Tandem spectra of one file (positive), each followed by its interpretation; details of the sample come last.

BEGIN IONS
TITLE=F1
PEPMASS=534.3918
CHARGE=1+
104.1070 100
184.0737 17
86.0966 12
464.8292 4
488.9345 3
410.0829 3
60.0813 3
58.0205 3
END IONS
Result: Ion formula C28H57NO6P+; adduct and structure open. RT = 404 s.
Peak assignments: m/z 184.0737 C5H15NO4P+; m/z 104.1070 C5H14NO+; m/z 86.0966 C5H12N+

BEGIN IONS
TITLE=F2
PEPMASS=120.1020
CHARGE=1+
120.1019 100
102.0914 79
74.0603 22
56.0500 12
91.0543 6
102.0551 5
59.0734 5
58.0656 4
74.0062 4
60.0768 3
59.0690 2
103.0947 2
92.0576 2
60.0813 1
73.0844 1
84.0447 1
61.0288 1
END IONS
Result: Ion formula C5H14NO2+; adduct and structure open. RT = 16 s.
Peak assignments: m/z 120.1019 precursor; m/z 102.0914 C5H12NO+; m/z 74.0603 C3H8NO+; m/z 58.0656 C3H8N+; m/z 56.0500 C3H6N+

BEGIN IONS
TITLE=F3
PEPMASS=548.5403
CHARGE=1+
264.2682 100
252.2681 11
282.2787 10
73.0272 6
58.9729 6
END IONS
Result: ceramide; Cer 18:1;O2/18:0; C36H71NO3; [M+H-H2O]+. Double-bond positions are not determined. RT = 672 s.
Peak assignments: m/z 282.2787 C18H36NO+; m/z 264.2682 C18H34N+; m/z 252.2681 C17H34N+

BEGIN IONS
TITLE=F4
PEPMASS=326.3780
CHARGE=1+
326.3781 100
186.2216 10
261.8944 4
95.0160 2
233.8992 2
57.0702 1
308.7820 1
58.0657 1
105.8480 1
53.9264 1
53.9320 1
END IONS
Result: [M]+ of C22H48N: Didecyl-dimethylammonium, CCCCCCCCCC[N+](C)(C)CCCCCCCCCC, or an isomer much like it. RT = 432 s.
Peak assignments: m/z 326.3781 precursor; m/z 186.2216 C12H28N+; m/z 58.0657 C3H8N+; m/z 57.0702 C4H9+
Possible structures for C22H48N [M]+ (probability): 0.92 Didecyl-dimethylammonium, CCCCCCCCCC[N+](C)(C)CCCCCCCCCC; 0.08 none of these

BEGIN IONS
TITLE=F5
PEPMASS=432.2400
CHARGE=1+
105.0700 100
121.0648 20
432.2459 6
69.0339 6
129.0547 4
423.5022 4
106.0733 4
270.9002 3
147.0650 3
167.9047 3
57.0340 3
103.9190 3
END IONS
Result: C24H34NO6+; most likely C24H30O6 as [M+NH4]+. No structure assigned. RT = 304 s.
Peak assignments: m/z 129.0547 C6H9O3+; m/z 121.0648 C8H9O+; m/z 105.0700 C8H9+; m/z 69.0339 C4H5O+

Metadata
Organism or sample type: Mus musculus
MS platform: Q Exactive
Preparation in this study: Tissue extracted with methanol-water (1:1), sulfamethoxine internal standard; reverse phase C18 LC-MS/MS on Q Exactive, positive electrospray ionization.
Sample metadata: sex: female; extract: methanol-water (1:1); material: uterus; method: C18 reverse phase, positive ESI, Q Exactive
Data set: ABX 3D Mouse Plates 17-21
